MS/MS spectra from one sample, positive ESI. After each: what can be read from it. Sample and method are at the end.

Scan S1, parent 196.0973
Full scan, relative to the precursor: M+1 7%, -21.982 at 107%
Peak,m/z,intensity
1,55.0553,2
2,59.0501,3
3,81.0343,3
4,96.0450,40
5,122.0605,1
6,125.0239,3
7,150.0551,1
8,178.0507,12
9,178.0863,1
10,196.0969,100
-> The ion is C10H14NO3+. Confidence 0.99. RT = 5.3 min.
Ranked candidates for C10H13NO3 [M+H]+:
  5-(4-oxo-1-pyridinyl)pentanoic acid, O=C(O)CCCCn1ccc(=O)cc1: 18%
  5-(2-oxo-1-pyridinyl)pentanoic acid, O=C(O)CCCCn1ccccc1=O: 4%
  something else: 78%
Assigned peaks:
  196.0969 = C10H14NO3+ (precursor)
  125.0239 = C6H5O3+ loss of C4H9N
  96.0450 = C5H6NO+
  81.0343 = C5H5O+
  59.0501 = C3H7O+
  55.0553 = C4H7+

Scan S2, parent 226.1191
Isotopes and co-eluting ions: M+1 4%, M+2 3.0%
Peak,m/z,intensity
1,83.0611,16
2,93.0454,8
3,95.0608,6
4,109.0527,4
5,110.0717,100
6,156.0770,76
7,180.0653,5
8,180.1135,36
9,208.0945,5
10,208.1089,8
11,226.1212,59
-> Putatively C4:0 N-Acyl Histidine (C10H15N3O3, [M+H]+): CCCC(=O)NC(Cc1c[nH]cn1)C(=O)O. RT = 5.3 min.
Assigned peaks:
  226.1212 = C10H16N3O3+ (precursor)
  208.1089 = C10H14N3O2+ loss of H2O
  180.1135 = C9H14N3O+ loss of CH2O2
  156.0770 = C6H10N3O2+ loss of C4H6O
  110.0717 = C5H8N3+ histidine immonium
  95.0608 = C5H7N2+
  93.0454 = C5H5N2+
  83.0611 = C4H7N2+

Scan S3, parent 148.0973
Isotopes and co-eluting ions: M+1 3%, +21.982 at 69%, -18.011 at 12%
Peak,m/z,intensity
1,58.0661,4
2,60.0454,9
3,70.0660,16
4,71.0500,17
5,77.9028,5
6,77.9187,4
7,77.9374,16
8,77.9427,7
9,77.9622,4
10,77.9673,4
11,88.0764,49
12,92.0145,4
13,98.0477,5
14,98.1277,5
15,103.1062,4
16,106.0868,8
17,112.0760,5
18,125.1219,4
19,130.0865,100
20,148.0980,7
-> The ion is C6H14NO3+. Confidence 1.00. RT = 5.3 min.
Assigned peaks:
  148.0980 = C6H14NO3+ (precursor)
  130.0865 = C6H12NO2+ loss of H2O
  112.0760 = C6H10NO+ loss of 2 H2O
  106.0868 = C4H12NO2+ loss of C2H2O
  88.0764 = C4H10NO+ loss of C2H4O2
  71.0500 = C4H7O+ loss of C2H7NO2
  70.0660 = C4H8N+ loss of C2H6O3
  60.0454 = C2H6NO+ loss of C4H8O2
  58.0661 = C3H8N+ loss of C3H6O3

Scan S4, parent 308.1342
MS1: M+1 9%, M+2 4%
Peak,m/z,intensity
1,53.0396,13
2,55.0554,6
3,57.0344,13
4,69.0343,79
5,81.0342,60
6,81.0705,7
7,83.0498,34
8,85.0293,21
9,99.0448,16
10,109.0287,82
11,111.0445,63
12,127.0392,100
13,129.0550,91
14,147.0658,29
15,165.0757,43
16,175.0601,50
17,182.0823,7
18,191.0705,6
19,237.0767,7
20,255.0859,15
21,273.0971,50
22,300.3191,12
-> Likely formula C12H18O8 ([M+NH4]+, ion C12H22NO8+). Confidence 0.98. RT = 5.3 min.
Assigned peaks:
  273.0971 = C12H17O7+ loss of H2O + NH3
  255.0859 = C12H15O6+ loss of 2 H2O + NH3
  237.0767 = C12H13O5+ loss of H9NO3
  191.0705 = C11H11O3+
  182.0823 = C9H12NO3+
  175.0601 = C7H11O5+
  165.0757 = C6H13O5+
  147.0658 = C6H11O4+
  129.0550 = C6H9O3+
  127.0392 = C6H7O3+
  111.0445 = C6H7O2+
  109.0287 = C6H5O2+
  99.0448 = C5H7O2+
  85.0293 = C4H5O2+
  83.0498 = C5H7O+
  81.0705 = C6H9+
  81.0342 = C5H5O+
  69.0343 = C4H5O+
  57.0344 = C3H5O+
  53.0396 = C4H5+

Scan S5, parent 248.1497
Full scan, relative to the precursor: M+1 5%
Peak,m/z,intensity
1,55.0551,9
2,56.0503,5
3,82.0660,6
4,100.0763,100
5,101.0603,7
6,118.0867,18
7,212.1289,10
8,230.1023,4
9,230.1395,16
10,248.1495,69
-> Likely formula C11H21NO5 ([M+H]+, ion C11H22NO5+). Confidence 0.98. RT = 5.4 min.
Ranked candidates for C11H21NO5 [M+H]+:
  5-[(2,4-dihydroxy-3,3-dimethylbutanoyl)amino]pentanoic acid, CC(C)(CO)C(O)C(=O)NCCCCC(=O)O (in silico): 21%
  something else: 79%
Assigned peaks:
  248.1495 = C11H22NO5+ (precursor)
  230.1395 = C11H20NO4+ loss of H2O
  212.1289 = C11H18NO3+ loss of 2 H2O
  118.0867 = C5H12NO2+
  101.0603 = C5H9O2+
  100.0763 = C5H10NO+
  82.0660 = C5H8N+
  56.0503 = C3H6N+
  55.0551 = C4H7+

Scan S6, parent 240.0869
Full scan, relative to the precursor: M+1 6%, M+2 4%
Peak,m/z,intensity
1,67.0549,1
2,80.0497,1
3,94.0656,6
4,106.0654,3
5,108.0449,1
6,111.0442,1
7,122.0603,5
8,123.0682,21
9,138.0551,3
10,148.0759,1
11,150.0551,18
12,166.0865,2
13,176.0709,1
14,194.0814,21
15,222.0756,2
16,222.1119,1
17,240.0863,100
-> Likely formula C11H13NO5 ([M+H]+, ion C11H14NO5+). Confidence 0.82. RT = 5.4 min.
Assigned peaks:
  240.0863 = C11H14NO5+ (precursor)
  222.0756 = C11H12NO4+ loss of H2O
  194.0814 = C10H12NO3+ loss of CH2O2
  176.0709 = C10H10NO2+ loss of CH2O2 + H2O
  166.0865 = C9H12NO2+ loss of C2H2O3
  150.0551 = C8H8NO2+ loss of C3H6O3
  148.0759 = C9H10NO+ loss of C2H4O4
  138.0551 = C7H8NO2+
  123.0682 = C7H9NO+•
  122.0603 = C7H8NO+
  111.0442 = C6H7O2+
  108.0449 = C6H6NO+
  106.0654 = C7H8N+
  94.0656 = C6H8N+
  67.0549 = C5H7+

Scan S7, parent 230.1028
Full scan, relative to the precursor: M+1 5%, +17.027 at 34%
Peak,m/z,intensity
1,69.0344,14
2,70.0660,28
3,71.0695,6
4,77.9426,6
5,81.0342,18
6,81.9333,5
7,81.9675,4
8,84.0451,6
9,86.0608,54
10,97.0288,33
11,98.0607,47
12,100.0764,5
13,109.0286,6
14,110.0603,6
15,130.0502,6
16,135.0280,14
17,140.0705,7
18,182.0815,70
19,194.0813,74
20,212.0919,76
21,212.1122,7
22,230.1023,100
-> The ion is C10H16NO5+. Confidence 1.00. RT = 5.5 min.
Ranked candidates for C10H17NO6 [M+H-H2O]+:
  1-[(2,3,4,5-tetrahydroxyoxan-2-yl)methyl]pyrrolidin-2-one, O=C1CCCN1CC1(O)OCC(O)C(O)C1O: 15%
  O=C1CCCN1CC1(O)OC(CO)C(O)C1O (in silico): 8%
  something else: 77%
Assigned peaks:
  230.1023 = C10H16NO5+ (precursor)
  212.0919 = C10H14NO4+ loss of H2O
  194.0813 = C10H12NO3+ loss of 2 H2O
  182.0815 = C9H12NO3+ loss of CH4O2
  140.0705 = C7H10NO2+ loss of C3H6O3
  130.0502 = C5H8NO3+
  110.0603 = C6H8NO+
  109.0286 = C6H5O2+
  100.0764 = C5H10NO+
  98.0607 = C5H8NO+
  97.0288 = C5H5O2+
  86.0608 = C4H8NO+
  84.0451 = C4H6NO+
  81.0342 = C5H5O+
  70.0660 = C4H8N+
  69.0344 = C4H5O+

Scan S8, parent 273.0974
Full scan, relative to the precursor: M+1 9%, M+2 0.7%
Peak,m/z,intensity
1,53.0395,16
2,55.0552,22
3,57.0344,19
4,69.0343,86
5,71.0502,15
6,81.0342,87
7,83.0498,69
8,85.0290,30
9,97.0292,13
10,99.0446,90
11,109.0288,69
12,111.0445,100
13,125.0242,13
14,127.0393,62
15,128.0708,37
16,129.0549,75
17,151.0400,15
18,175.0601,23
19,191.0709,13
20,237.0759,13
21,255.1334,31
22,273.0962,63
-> The ion is C12H17O7+. Confidence 1.00. RT = 5.5 min.
Assigned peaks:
  273.0962 = C12H17O7+ (precursor)
  237.0759 = C12H13O5+ loss of 2 H2O
  191.0709 = C11H11O3+ loss of CH6O4
  175.0601 = C7H11O5+ loss of C5H6O2
  151.0400 = C8H7O3+
  129.0549 = C6H9O3+
  127.0393 = C6H7O3+
  125.0242 = C6H5O3+
  111.0445 = C6H7O2+
  109.0288 = C6H5O2+
  99.0446 = C5H7O2+
  97.0292 = C5H5O2+
  85.0290 = C4H5O2+
  83.0498 = C5H7O+
  81.0342 = C5H5O+
  71.0502 = C4H7O+
  69.0343 = C4H5O+
  57.0344 = C3H5O+
  55.0552 = C4H7+
  53.0395 = C4H5+

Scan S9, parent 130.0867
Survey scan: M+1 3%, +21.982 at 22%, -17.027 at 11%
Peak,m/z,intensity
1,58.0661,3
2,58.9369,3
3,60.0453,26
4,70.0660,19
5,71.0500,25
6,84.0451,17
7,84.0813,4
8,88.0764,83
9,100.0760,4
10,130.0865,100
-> The ion is C6H12NO2+. Confidence 1.00. RT = 5.5 min.
Assigned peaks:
  130.0865 = C6H12NO2+ (precursor)
  100.0760 = C5H10NO+ loss of CH2O
  88.0764 = C4H10NO+ loss of C2H2O
  84.0813 = C5H10N+ loss of CH2O2
  84.0451 = C4H6NO+ loss of C2H6O
  71.0500 = C4H7O+ loss of C2H5NO
  70.0660 = C4H8N+ loss of C2H4O2
  60.0453 = C2H6NO+ loss of C4H6O

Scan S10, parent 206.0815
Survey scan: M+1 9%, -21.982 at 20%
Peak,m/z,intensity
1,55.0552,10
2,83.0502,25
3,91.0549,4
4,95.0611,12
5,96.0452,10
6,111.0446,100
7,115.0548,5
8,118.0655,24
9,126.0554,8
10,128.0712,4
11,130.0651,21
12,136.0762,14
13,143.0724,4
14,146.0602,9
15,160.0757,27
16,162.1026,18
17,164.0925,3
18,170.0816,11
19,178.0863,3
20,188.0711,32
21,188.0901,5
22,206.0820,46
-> Likely formula C11H11NO3 ([M+H]+, ion C11H12NO3+). Confidence 0.82. RT = 5.6 min.
Ranked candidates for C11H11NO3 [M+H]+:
  Indolelactic acid, O=C(O)C(O)Cc1c[nH]c2ccccc12: 17%
  1-[[5-(hydroxymethyl)furan-2-yl]methyl]pyridin-2-one, O=c1ccccn1Cc1ccc(CO)o1: 10%
  O=Cc1cccn1Cc1ccc(CO)o1 (in silico): 7%
  something else: 66%
Assigned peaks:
  206.0820 = C11H12NO3+ (precursor)
  188.0711 = C11H10NO2+ loss of H2O
  160.0757 = C10H10NO+ loss of CH2O2
  146.0602 = C9H8NO+ loss of C2H4O2
  136.0762 = C8H10NO+ loss of C3H2O2
  130.0651 = C9H8N+ loss of C2H4O3
  126.0554 = C6H8NO2+ loss of C5H4O
  118.0655 = C8H8N+ loss of C3H4O3
  115.0548 = C9H7+ loss of C2H5NO3
  111.0446 = C6H7O2+ loss of C5H5NO
  96.0452 = C5H6NO+
  91.0549 = C7H7+
  83.0502 = C5H7O+
  55.0552 = C4H7+

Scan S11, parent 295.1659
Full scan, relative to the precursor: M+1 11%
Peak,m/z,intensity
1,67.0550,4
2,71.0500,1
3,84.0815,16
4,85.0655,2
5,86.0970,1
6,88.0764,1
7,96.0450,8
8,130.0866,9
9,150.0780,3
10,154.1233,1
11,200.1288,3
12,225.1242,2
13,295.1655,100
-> The ion is C15H23N2O4+. Class: Carboxylic acids and derivatives. Confidence 0.92. RT = 5.7 min.
Assigned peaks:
  295.1655 = C15H23N2O4+ (precursor)
  225.1242 = C11H17N2O3+ loss of C4H6O
  200.1288 = C10H18NO3+ loss of C5H5NO
  154.1233 = C9H16NO+
  130.0866 = C6H12NO2+
  96.0450 = C5H6NO+
  88.0764 = C4H10NO+
  86.0970 = C5H12N+
  85.0655 = C5H9O+
  84.0815 = C5H10N+
  71.0500 = C4H7O+
  67.0550 = C5H7+

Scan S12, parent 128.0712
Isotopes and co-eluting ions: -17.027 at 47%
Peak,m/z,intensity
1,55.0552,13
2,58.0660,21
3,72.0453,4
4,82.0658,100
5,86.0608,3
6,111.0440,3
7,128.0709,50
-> The ion is C6H10NO2+. Confidence 1.00. RT = 5.7 min.
Ranked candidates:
  O=C(O)C1=NCCCC1 as [M+H]+: 16%
  Isoguvacine, O=C(O)C1=CCNCC1 as [M+H]+: 7%
  O=C(O)C1CCC(O)CN1 as [M+H-H2O]+: 4%
  4-Methylene-proline, C=C1CNC(C(=O)O)C1 as [M+H]+: 4%
  something else: 69%
Assigned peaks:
  128.0709 = C6H10NO2+ (precursor)
  82.0658 = C5H8N+ loss of CH2O2
  58.0660 = C3H8N+ loss of C3H2O2
  55.0552 = C4H7+ loss of C2H3NO2

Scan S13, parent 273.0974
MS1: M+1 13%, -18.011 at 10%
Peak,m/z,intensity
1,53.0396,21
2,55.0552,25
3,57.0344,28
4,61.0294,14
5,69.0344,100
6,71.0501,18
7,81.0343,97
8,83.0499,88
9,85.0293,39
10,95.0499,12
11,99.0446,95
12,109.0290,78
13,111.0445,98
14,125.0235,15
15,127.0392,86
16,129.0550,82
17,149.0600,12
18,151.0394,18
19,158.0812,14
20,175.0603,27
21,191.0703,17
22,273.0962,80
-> The ion is C12H17O7+. Confidence 0.95. RT = 5.8 min.
Assigned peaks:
  273.0962 = C12H17O7+ (precursor)
  191.0703 = C11H11O3+ loss of CH6O4
  175.0603 = C7H11O5+ loss of C5H6O2
  151.0394 = C8H7O3+
  149.0600 = C9H9O2+
  129.0550 = C6H9O3+
  127.0392 = C6H7O3+
  125.0235 = C6H5O3+
  111.0445 = C6H7O2+
  109.0290 = C6H5O2+
  99.0446 = C5H7O2+
  95.0499 = C6H7O+
  85.0293 = C4H5O2+
  83.0499 = C5H7O+
  81.0343 = C5H5O+
  71.0501 = C4H7O+
  69.0344 = C4H5O+
  61.0294 = C2H5O2+
  57.0344 = C3H5O+
  55.0552 = C4H7+
  53.0396 = C4H5+

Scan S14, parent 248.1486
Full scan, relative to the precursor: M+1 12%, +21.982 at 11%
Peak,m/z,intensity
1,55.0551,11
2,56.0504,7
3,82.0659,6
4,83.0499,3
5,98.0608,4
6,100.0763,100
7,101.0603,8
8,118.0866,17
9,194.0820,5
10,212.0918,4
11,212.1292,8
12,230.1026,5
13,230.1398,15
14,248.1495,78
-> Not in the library, but it fragments like Hopantenic acid (CC(C)(CO)C(O)C(=O)NCCCC(=O)O) offset by +14.0157 = +CH2. So [M+H]+ of C11H21NO5. Suggests one more CH2 (methylated form or homolog). The formula is firmer than the structure. RT = 5.8 min.
Assigned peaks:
  248.1495 = C11H22NO5+ (precursor)
  230.1398 = C11H20NO4+ loss of H2O
  212.1292 = C11H18NO3+ loss of 2 H2O
  118.0866 = C5H12NO2+
  101.0603 = C5H9O2+
  100.0763 = C5H10NO+
  98.0608 = C5H8NO+
  83.0499 = C5H7O+

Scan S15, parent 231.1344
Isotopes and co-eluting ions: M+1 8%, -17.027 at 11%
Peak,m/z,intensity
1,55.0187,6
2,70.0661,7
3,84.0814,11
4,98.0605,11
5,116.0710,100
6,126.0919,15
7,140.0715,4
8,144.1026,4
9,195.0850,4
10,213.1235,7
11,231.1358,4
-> The ion is C10H19N2O4+. Confidence 1.00. RT = 5.8 min.
Assigned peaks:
  231.1358 = C10H19N2O4+ (precursor)
  213.1235 = C10H17N2O3+ loss of H2O
  144.1026 = C7H14NO2+ loss of C3H5NO2
  126.0919 = C7H12NO+
  116.0710 = C5H10NO2+
  98.0605 = C5H8NO+
  84.0814 = C5H10N+
  70.0661 = C4H8N+
  55.0187 = C3H3O+

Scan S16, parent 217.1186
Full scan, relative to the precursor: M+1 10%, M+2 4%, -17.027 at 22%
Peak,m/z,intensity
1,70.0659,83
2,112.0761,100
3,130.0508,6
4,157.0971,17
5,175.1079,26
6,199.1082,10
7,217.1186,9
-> [M+H]+ of 2,5-Bis(acetylamino)pentanoic acid (C9H16N2O4); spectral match. CC(=O)NCCCC(NC(C)=O)C(=O)O. Class: Carboxylic acids and derivatives. RT = 6.0 min.
Assigned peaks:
  217.1186 = C9H17N2O4+ (precursor)
  199.1082 = C9H15N2O3+ loss of H2O
  175.1079 = C7H15N2O3+ loss of C2H2O
  157.0971 = C7H13N2O2+ loss of C2H4O2
  112.0761 = C6H10NO+
  70.0659 = C4H8N+

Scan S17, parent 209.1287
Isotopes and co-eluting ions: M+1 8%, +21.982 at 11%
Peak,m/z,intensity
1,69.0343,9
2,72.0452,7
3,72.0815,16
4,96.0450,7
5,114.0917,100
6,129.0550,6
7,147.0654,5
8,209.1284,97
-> The ion is C11H17N2O2+. Confidence 0.99. RT = 6.1 min.
Ranked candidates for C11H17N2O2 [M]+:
  CC(=O)NCCCC[n+]1cccc(O)c1 (in silico): 11%
  something else: 89%
Assigned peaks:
  209.1284 = C11H17N2O2+ (precursor)
  114.0917 = C6H12NO+ loss of C5H5NO
  96.0450 = C5H6NO+
  72.0815 = C4H10N+
  72.0452 = C3H6NO+
  69.0343 = C4H5O+

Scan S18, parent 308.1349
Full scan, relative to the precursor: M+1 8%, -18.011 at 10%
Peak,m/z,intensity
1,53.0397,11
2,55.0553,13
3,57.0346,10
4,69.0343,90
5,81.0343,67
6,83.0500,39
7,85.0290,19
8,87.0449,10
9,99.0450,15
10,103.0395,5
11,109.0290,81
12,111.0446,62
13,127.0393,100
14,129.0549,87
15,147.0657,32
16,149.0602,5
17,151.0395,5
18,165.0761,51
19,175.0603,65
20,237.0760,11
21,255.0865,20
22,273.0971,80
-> Likely formula C12H18O8 ([M+NH4]+, ion C12H22NO8+). Confidence 0.98. RT = 6.2 min.
Assigned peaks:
  273.0971 = C12H17O7+ loss of H2O + NH3
  255.0865 = C12H15O6+ loss of 2 H2O + NH3
  237.0760 = C12H13O5+ loss of H9NO3
  175.0603 = C7H11O5+
  165.0761 = C6H13O5+
  151.0395 = C8H7O3+
  149.0602 = C9H9O2+
  147.0657 = C6H11O4+
  129.0549 = C6H9O3+
  127.0393 = C6H7O3+
  111.0446 = C6H7O2+
  109.0290 = C6H5O2+
  103.0395 = C4H7O3+
  99.0450 = C5H7O2+
  87.0449 = C4H7O2+
  85.0290 = C4H5O2+
  83.0500 = C5H7O+
  81.0343 = C5H5O+
  69.0343 = C4H5O+
  57.0346 = C3H5O+
  55.0553 = C4H7+
  53.0397 = C4H5+

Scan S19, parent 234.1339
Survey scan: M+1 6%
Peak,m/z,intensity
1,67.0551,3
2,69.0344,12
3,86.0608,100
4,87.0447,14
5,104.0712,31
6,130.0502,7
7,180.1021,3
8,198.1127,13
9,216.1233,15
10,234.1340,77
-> Neutral formula C10H19NO5 ([M+H]+); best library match Hopantenic acid, SMILES CC(C)(CO)C(O)C(=O)NCCCC(=O)O. No standard was run, so an isomer is possible. RT = 6.2 min.
Assigned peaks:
  234.1340 = C10H20NO5+ (precursor)
  216.1233 = C10H18NO4+ loss of H2O
  198.1127 = C10H16NO3+ loss of 2 H2O
  180.1021 = C10H14NO2+ loss of 3 H2O
  130.0502 = C5H8NO3+
  104.0712 = C4H10NO2+
  87.0447 = C4H7O2+
  86.0608 = C4H8NO+
  69.0344 = C4H5O+
  67.0551 = C5H7+

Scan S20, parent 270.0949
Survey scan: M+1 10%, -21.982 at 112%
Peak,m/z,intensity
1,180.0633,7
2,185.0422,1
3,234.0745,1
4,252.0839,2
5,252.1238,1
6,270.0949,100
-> Likely formula C10H17NO6 ([M+Na]+, ion C10H17NNaO6+). Confidence 0.92. RT = 6.2 min.
Assigned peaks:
  270.0949 = C10H17NNaO6+ (precursor)
  252.0839 = C10H15NNaO5+ loss of H2O
  185.0422 = C6H10NaO5+ loss of C4H7NO
  180.0633 = C7H11NNaO3+ loss of C3H6O3

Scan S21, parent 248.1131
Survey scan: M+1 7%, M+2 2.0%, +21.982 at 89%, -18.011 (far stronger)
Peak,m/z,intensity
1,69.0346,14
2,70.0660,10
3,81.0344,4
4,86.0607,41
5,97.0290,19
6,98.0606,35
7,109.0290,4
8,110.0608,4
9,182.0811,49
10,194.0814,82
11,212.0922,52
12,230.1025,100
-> Likely formula C10H17NO6 ([M+H]+, ion C10H18NO6+). Confidence 0.90. RT = 6.3 min.
Ranked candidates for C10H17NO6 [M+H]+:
  1-[(2,3,4,5-tetrahydroxyoxan-2-yl)methyl]pyrrolidin-2-one, O=C1CCCN1CC1(O)OCC(O)C(O)C1O: 24%
  O=C1CCCN1CC1(O)OC(CO)C(O)C1O (in silico): 9%
  something else: 67%
Assigned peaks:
  230.1025 = C10H16NO5+ loss of H2O
  212.0922 = C10H14NO4+ loss of 2 H2O
  194.0814 = C10H12NO3+ loss of 3 H2O
  182.0811 = C9H12NO3+ loss of CH6O3
  109.0290 = C6H5O2+
  98.0606 = C5H8NO+
  97.0290 = C5H5O2+
  86.0607 = C4H8NO+
  70.0660 = C4H8N+
  69.0346 = C4H5O+

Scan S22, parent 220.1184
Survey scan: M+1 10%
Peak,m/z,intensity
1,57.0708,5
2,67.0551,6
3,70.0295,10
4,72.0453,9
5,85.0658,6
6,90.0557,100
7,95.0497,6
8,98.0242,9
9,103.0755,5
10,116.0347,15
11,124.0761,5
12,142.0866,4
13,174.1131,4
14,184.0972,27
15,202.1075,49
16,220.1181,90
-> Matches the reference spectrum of pantothenic acid. Formula C9H17NO5, ion [M+H]+, structure C(CC(=O)O)NC(=O)C(O)C(C)(C)CO. RT = 6.4 min.
Assigned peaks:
  220.1181 = C9H18NO5+ (precursor)
  202.1075 = C9H16NO4+ loss of H2O
  184.0972 = C9H14NO3+ loss of 2 H2O
  174.1131 = C8H16NO3+ loss of CH2O2
  142.0866 = C7H12NO2+ loss of C2H6O3
  124.0761 = C7H10NO+ loss of C2H8O4
  116.0347 = C4H6NO3+
  103.0755 = C5H11O2+
  98.0242 = C4H4NO2+
  95.0497 = C6H7O+
  90.0557 = C3H8NO2+
  85.0658 = C5H9O+
  72.0453 = C3H6NO+
  70.0295 = C3H4NO+
  67.0551 = C5H7+
  57.0708 = C4H9+

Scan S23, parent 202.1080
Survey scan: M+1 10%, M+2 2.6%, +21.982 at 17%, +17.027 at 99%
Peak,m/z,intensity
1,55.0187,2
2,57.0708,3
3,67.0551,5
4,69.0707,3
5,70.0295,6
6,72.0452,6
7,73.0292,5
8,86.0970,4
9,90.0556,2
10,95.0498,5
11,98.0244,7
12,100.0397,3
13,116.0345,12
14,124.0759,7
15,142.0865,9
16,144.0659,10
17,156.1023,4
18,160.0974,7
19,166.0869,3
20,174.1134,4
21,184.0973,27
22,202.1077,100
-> The ion is C9H16NO4+. Confidence 1.00. RT = 6.4 min.
Assigned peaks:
  202.1077 = C9H16NO4+ (precursor)
  184.0973 = C9H14NO3+ loss of H2O
  174.1134 = C8H16NO3+ loss of CO
  166.0869 = C9H12NO2+ loss of 2 H2O
  160.0974 = C7H14NO3+ loss of C2H2O
  156.1023 = C8H14NO2+ loss of CH2O2
  144.0659 = C6H10NO3+ loss of C3H6O
  142.0865 = C7H12NO2+ loss of C2H4O2
  124.0759 = C7H10NO+ loss of C2H6O3
  116.0345 = C4H6NO3+ loss of C5H10O
  100.0397 = C4H6NO2+
  98.0244 = C4H4NO2+
  95.0498 = C6H7O+
  90.0556 = C3H8NO2+
  86.0970 = C5H12N+
  73.0292 = C3H5O2+
  72.0452 = C3H6NO+
  70.0295 = C3H4NO+
  69.0707 = C5H9+
  67.0551 = C5H7+
  57.0708 = C4H9+
  55.0187 = C3H3O+

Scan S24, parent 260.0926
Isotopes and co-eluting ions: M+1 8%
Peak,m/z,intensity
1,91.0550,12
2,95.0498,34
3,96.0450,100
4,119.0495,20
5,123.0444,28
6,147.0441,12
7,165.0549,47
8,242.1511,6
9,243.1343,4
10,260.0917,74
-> Likely formula C14H14NO4 ([M]+, ion C14H14NO4+). Confidence 0.91. RT = 6.5 min.
Ranked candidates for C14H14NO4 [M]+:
  O=C(O)C(Cc1ccc(O)cc1)[n+]1cccc(O)c1 (in silico): 22%
  something else: 78%
Assigned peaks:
  260.0917 = C14H14NO4+ (precursor)
  165.0549 = C9H9O3+ loss of C5H5NO
  147.0441 = C9H7O2+
  123.0444 = C7H7O2+
  119.0495 = C8H7O+
  96.0450 = C5H6NO+
  95.0498 = C6H7O+
  91.0550 = C7H7+

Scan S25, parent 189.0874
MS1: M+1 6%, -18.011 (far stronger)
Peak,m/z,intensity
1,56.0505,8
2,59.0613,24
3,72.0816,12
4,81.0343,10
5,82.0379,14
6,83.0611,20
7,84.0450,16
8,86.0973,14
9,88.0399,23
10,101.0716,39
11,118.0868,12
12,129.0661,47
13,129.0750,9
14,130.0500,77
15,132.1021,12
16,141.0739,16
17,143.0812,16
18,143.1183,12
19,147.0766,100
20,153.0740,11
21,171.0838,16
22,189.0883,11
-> Likely formula C7H12N2O4 ([M+H]+, ion C7H13N2O4+). Class: Carboxylic acids and derivatives. Confidence 0.90. RT = 6.6 min.
Assigned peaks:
  189.0883 = C7H13N2O4+ (precursor)
  147.0766 = C5H11N2O3+ loss of C2H2O
  143.0812 = C6H11N2O2+ loss of CH2O2
  130.0500 = C5H8NO3+ loss of C2H5NO
  129.0661 = C5H9N2O2+ loss of C2H4O2
  118.0868 = C5H12NO2+ loss of C2HNO2
  101.0716 = C4H9N2O+ loss of C3H4O3
  88.0399 = C3H6NO2+
  86.0973 = C5H12N+
  84.0450 = C4H6NO+
  83.0611 = C4H7N2+
  81.0343 = C5H5O+
  72.0816 = C4H10N+
  59.0613 = C2H7N2+
  56.0505 = C3H6N+

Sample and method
Sample origin: Homo sapiens
Acquired on: Thermo Q Exactive HF hybrid Orbitrap
Sample metadata: material: feces; clinical group: peanut allergic; time: infancy; chromatography: HILIC; SeQuant ZIC-pHILIC (150 x 2.1 mm,5um); allergic infant: Allergic infant
Title: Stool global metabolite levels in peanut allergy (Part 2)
